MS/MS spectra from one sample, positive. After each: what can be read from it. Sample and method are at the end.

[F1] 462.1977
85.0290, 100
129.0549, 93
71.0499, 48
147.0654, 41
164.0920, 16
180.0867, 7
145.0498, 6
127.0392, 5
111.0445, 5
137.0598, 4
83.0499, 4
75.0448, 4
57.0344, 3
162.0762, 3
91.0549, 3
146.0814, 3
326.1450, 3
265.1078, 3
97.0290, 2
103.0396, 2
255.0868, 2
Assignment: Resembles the [M+NH4]+ spectrum of Lusitanicoside (C=CCc1ccc(OC2OC(COC3OC(C)C(O)C(O)C3O)C(O)C(O)C2O)cc1, m/z 460.2177); the precursor differs by +O -CH2. (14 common, 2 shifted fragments) Likely C20H28O11, observed as [M+NH4]+. The scaffold is a hypothesis. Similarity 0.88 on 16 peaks. tR 4.1 min.
Peak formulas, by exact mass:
- 57.0344 C3H5O+
- 71.0499 C4H7O+
- 75.0448 C3H7O2+
- 83.0499 C5H7O+
- 85.0290 C4H5O2+
- 97.0290 C5H5O2+
- 103.0396 C4H7O3+
- 111.0445 C6H7O2+
- 127.0392 C6H7O3+
- 129.0549 C6H9O3+
- 137.0598 C8H9O2+
- 145.0498 C6H9O4+
- 146.0814 C6H12NO3+
- 147.0654 C6H11O4+
- 164.0920 C6H14NO4+

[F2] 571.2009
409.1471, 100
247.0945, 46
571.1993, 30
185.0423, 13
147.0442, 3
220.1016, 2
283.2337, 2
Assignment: Likely formula C24H36O14 ([M+Na]+, ion C24H36NaO14+). Likely class: Organooxygen compounds. tR 4.3 min.
Peak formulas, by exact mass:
- 185.0423 C6H10NaO5+
- 247.0945 C12H16NaO4+
- 409.1471 C18H26NaO9+
- 571.1993 C24H36NaO14+ (precursor)
Possible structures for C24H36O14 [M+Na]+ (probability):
- CCCCCc1cc(OC2OC(CO)C(O)C(O)C2O)cc(OC2OC(CO)C(O)C(O)C2O)c1C(=O)O: 0.25
- other: 0.75

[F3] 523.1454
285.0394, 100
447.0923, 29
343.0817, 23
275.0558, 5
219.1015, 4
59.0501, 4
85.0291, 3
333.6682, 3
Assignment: Best ion formula, uncertain: C24H27O13+. tR 4.3 min.
Peak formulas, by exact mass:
- 59.0501 C3H7O+
- 219.1015 C13H15O3+
- 275.0558 C14H11O6+
- 285.0394 C15H9O6+
- 343.0817 C18H15O7+
- 447.0923 C21H19O11+ loss of C3H8O2

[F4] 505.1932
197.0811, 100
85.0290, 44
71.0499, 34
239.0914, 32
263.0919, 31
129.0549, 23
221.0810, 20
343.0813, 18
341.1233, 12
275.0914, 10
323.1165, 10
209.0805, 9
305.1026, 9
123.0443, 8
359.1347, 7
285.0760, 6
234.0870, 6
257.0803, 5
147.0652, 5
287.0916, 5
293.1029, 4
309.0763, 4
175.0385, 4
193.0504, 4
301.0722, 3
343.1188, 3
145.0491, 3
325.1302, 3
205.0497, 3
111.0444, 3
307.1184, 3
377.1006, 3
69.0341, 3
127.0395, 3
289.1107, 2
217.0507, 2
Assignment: Likely formula C22H32O13 ([M+H]+, ion C22H33O13+). Likely class: Organooxygen compounds. tR 4.4 min.
Peak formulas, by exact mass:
- 71.0499 C4H7O+
- 85.0290 C4H5O2+
- 123.0443 C7H7O2+
- 129.0549 C6H9O3+
- 147.0652 C6H11O4+
- 197.0811 C10H13O4+
- 209.0805 C11H13O4+
- 221.0810 C12H13O4+
- 239.0914 C12H15O5+
- 257.0803 C15H13O4+
- 263.0919 C14H15O5+
- 275.0914 C15H15O5+
- 293.1029 C15H17O6+
- 341.1233 C16H21O8+
- 359.1347 C16H23O9+

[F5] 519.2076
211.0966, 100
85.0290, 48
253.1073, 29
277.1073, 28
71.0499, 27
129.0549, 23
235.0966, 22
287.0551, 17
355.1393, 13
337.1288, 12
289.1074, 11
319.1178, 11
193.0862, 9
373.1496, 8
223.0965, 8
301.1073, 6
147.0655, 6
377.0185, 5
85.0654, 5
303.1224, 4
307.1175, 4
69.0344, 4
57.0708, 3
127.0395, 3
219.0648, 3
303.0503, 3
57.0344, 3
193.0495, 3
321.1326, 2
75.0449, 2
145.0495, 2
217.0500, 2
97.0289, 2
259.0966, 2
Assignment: Likely formula C23H34O13 ([M+H]+, ion C23H35O13+). Likely class: Organooxygen compounds. tR 4.7 min.
Peak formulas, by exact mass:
- 71.0499 C4H7O+
- 85.0290 C4H5O2+
- 85.0654 C5H9O+
- 129.0549 C6H9O3+
- 147.0655 C6H11O4+
- 193.0862 C11H13O3+
- 211.0966 C11H15O4+
- 223.0965 C12H15O4+
- 235.0966 C13H15O4+
- 253.1073 C13H17O5+
- 277.1073 C15H17O5+
- 307.1175 C16H19O6+
- 337.1288 C17H21O7+
- 355.1393 C17H23O8+
- 373.1496 C17H25O9+

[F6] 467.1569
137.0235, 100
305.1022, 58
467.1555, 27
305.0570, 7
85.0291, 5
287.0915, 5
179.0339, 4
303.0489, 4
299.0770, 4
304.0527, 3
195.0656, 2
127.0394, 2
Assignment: Likely formula C22H26O11 ([M+H]+, ion C22H27O11+). tR 4.7 min.
Peak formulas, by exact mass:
- 85.0291 C4H5O2+
- 137.0235 C7H5O3+
- 179.0339 C9H7O4+
- 287.0915 C16H15O5+
- 303.0489 C15H11O7+
- 305.1022 C16H17O6+
- 467.1555 C22H27O11+ (precursor)

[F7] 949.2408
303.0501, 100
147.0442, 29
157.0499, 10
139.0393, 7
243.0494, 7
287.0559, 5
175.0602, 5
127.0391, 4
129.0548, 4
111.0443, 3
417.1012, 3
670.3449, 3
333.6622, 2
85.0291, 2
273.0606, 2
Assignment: The ion is C46H45O22+. Likely class: Flavonoids. tR 4.9 min.
Peak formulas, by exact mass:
- 139.0393 C7H7O3+
- 147.0442 C9H7O2+
- 157.0499 C7H9O4+
- 175.0602 C7H11O5+
- 243.0494 C10H11O7+
- 287.0559 C15H11O6+
- 303.0501 C15H11O7+

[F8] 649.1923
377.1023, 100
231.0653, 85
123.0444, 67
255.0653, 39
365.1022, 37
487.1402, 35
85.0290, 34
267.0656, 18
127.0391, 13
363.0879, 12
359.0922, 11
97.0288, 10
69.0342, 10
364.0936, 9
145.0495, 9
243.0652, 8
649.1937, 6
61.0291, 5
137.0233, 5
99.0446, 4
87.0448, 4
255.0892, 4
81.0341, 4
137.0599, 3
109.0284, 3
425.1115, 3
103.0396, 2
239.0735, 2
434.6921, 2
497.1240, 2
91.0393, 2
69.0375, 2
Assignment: Likely formula C34H32O13 ([M+H]+, ion C34H33O13+). tR 4.9 min.
Peak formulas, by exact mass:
- 61.0291 C2H5O2+
- 69.0342 C4H5O+
- 85.0290 C4H5O2+
- 97.0288 C5H5O2+
- 99.0446 C5H7O2+
- 123.0444 C7H7O2+
- 127.0391 C6H7O3+
- 137.0233 C7H5O3+
- 145.0495 C6H9O4+
- 231.0653 C13H11O4+
- 243.0652 C14H11O4+
- 255.0653 C15H11O4+
- 267.0656 C16H11O4+
- 359.0922 C22H15O5+
- 363.0879 C21H15O6+
- 365.1022 C21H17O6+
- 377.1023 C22H17O6+
- 487.1402 C28H23O8+
- 649.1937 C34H33O13+ (precursor)

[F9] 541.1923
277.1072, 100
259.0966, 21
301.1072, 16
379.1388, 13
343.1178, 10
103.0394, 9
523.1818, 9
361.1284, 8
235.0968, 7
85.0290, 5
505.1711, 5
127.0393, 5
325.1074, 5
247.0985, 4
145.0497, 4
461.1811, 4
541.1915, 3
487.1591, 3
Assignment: Likely formula C25H32O13 ([M+H]+, ion C25H33O13+). Likely class: Saccharolipids. tR 4.9 min.
Peak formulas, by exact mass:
- 85.0290 C4H5O2+
- 103.0394 C4H7O3+
- 127.0393 C6H7O3+
- 145.0497 C6H9O4+
- 235.0968 C13H15O4+
- 259.0966 C15H15O4+
- 277.1072 C15H17O5+
- 301.1072 C17H17O5+
- 343.1178 C19H19O6+
- 361.1284 C19H21O7+
- 379.1388 C19H23O8+
- 505.1711 C25H29O11+ loss of 2 H2O
- 523.1818 C25H31O12+ loss of H2O
- 541.1915 C25H33O13+ (precursor)

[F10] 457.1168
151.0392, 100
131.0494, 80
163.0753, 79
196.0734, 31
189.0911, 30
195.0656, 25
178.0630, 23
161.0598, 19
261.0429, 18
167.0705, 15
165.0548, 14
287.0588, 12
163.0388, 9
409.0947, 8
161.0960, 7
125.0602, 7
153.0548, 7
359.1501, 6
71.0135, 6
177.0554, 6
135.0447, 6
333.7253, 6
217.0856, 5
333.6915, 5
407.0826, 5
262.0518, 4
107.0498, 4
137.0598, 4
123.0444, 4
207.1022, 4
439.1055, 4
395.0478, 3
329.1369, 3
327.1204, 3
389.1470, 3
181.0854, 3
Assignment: Likely formula C20H24O10S ([M+H]+, ion C20H25O10S+). tR 5.0 min.
Peak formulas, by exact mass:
- 71.0135 C3H3O2+
- 107.0498 C7H7O+
- 125.0602 C7H9O2+
- 131.0494 C9H7O+
- 135.0447 C8H7O2+
- 137.0598 C8H9O2+
- 151.0392 C8H7O3+
- 153.0548 C8H9O3+
- 161.0598 C10H9O2+
- 161.0960 C11H13O+
- 163.0388 C9H7O3+
- 163.0753 C10H11O2+
- 165.0548 C9H9O3+
- 167.0705 C9H11O3+
- 177.0554 C10H9O3+
- 178.0630 C10H10O3+•
- 189.0911 C12H13O2+
- 195.0656 C10H11O4+
- 196.0734 C10H12O4+•
- 217.0856 C13H13O3+
- 261.0429 C10H13O6S+
- 287.0588 C12H15O6S+
- 359.1501 C20H23O6+ loss of H2O4S
- 409.0947 C19H21O8S+ loss of CH4O2
Possible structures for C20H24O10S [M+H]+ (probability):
- COc1cc(C(=O)C(CO)Oc2ccc(CCCOS(=O)(=O)O)cc2OC)ccc1O (in silico): 0.20
- other: 0.80

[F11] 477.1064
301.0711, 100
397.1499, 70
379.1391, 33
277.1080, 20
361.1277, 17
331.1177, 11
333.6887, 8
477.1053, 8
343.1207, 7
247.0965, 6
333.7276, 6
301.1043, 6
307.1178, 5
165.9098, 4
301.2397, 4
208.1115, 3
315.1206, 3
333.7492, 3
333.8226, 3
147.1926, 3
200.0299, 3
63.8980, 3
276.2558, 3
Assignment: Likely formula C19H24O12S ([M+H]+, ion C19H25O12S+). tR 5.3 min.
Peak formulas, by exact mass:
- 247.0965 C14H15O4+
- 277.1080 C15H17O5+
- 301.0711 C16H13O6+
- 307.1178 C16H19O6+
- 331.1177 C18H19O6+
- 343.1207 C16H23O6S+
- 379.1391 C19H23O8+ loss of H2O4S
- 397.1499 C19H25O9+ loss of SO3
- 477.1053 C19H25O12S+ (precursor)

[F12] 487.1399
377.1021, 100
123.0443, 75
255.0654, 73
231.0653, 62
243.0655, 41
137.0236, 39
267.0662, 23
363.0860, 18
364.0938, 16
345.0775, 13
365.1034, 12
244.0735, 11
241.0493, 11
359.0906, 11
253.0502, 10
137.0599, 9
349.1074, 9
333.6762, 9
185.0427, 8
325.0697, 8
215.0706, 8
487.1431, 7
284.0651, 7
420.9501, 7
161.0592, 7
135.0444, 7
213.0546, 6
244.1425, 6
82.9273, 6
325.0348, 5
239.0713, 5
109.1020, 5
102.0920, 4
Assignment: The ion is C28H23O8+. tR 5.3 min.
Peak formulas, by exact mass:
- 109.1020 C8H13+
- 123.0443 C7H7O2+
- 135.0444 C8H7O2+
- 137.0236 C7H5O3+
- 137.0599 C8H9O2+
- 161.0592 C10H9O2+
- 213.0546 C13H9O3+
- 215.0706 C13H11O3+
- 231.0653 C13H11O4+
- 239.0713 C15H11O3+
- 241.0493 C14H9O4+
- 243.0655 C14H11O4+
- 244.0735 C14H12O4+•
- 253.0502 C15H9O4+
- 255.0654 C15H11O4+
- 267.0662 C16H11O4+
- 325.0348 C17H9O7+
- 325.0697 C18H13O6+
- 345.0775 C21H13O5+
- 349.1074 C21H17O5+
- 359.0906 C22H15O5+
- 363.0860 C21H15O6+
- 364.0938 C21H16O6+•
- 365.1034 C21H17O6+
- 377.1021 C22H17O6+
- 487.1431 C28H23O8+ (precursor)

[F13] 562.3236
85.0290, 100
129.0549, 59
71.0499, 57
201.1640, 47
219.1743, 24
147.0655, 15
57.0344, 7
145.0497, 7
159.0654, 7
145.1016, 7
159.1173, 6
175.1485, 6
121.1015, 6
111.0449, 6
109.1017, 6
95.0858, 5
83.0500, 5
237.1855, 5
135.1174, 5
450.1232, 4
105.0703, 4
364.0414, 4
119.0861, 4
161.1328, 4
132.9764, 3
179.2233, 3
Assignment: Likely formula C27H44O11 ([M+NH4]+, ion C27H48NO11+). tR 5.8 min.
Peak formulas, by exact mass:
- 57.0344 C3H5O+
- 71.0499 C4H7O+
- 83.0500 C5H7O+
- 85.0290 C4H5O2+
- 95.0858 C7H11+
- 105.0703 C8H9+
- 109.1017 C8H13+
- 111.0449 C6H7O2+
- 121.1015 C9H13+
- 129.0549 C6H9O3+
- 135.1174 C10H15+
- 145.0497 C6H9O4+
- 145.1016 C11H13+
- 147.0655 C6H11O4+
- 159.0654 C7H11O4+
- 159.1173 C12H15+
- 175.1485 C13H19+
- 201.1640 C15H21+
- 219.1743 C15H23O+
- 237.1855 C15H25O2+

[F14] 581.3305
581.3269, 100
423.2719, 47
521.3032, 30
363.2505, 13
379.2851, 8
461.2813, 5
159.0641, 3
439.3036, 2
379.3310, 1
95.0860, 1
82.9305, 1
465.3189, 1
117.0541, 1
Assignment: Likely formula C29H50O10 ([M+Na]+, ion C29H50NaO10+). tR 7.8 min.
Peak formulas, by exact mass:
- 363.2505 C20H36NaO4+
- 379.2851 C23H39O4+
- 423.2719 C22H40NaO6+
- 581.3269 C29H50NaO10+ (precursor)
Possible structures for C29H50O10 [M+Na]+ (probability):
- 2,3-diacetyloxypropyl 9,10-diacetyloxyoctadecanoate, CCCCCCCCC(OC(C)=O)C(CCCCCCCC(=O)OCC(COC(C)=O)OC(C)=O)OC(C)=O: 0.30
- 1,3-diacetyloxypropan-2-yl 9,10-diacetyloxyoctadecanoate, CCCCCCCCC(OC(C)=O)C(CCCCCCCC(=O)OC(COC(C)=O)COC(C)=O)OC(C)=O: 0.07
- CCCCCCCCCCC(CCCCC(CC(=O)OCC(COC(C)=O)OC(C)=O)OC(C)=O)OC(C)=O (in silico): 0.03
- other: 0.60

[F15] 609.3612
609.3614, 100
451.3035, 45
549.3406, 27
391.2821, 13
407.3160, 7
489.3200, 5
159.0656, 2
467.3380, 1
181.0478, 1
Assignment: Likely formula C31H54O10 ([M+Na]+, ion C31H54NaO10+). Likely class: Carboxylic acids and derivatives. tR 8.3 min.
Peak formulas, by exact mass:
- 159.0656 C7H11O4+
- 391.2821 C22H40NaO4+
- 407.3160 C25H43O4+
- 451.3035 C24H44NaO6+
- 549.3406 C29H50NaO8+ loss of C2H4O2
- 609.3614 C31H54NaO10+ (precursor)
Possible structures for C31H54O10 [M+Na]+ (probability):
- 2,3-diacetyloxypropyl 3,8-diacetyloxyicosanoate, CCCCCCCCCCCCC(CCCCC(CC(=O)OCC(COC(C)=O)OC(C)=O)OC(C)=O)OC(C)=O: 0.24
- CCCCCCCCCCCCC(CCCCC(CC(=O)OC(COC(C)=O)COC(C)=O)OC(C)=O)OC(C)=O (in silico): 0.05
- other: 0.71

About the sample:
Organism: Hypericum kalmianum
Acquired on: Orbitrap Fusion
Study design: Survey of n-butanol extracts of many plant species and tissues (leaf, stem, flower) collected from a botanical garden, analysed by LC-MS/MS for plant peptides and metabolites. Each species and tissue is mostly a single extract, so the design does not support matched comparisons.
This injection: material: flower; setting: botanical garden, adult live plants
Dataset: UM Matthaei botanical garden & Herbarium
Tags: Plant peptides
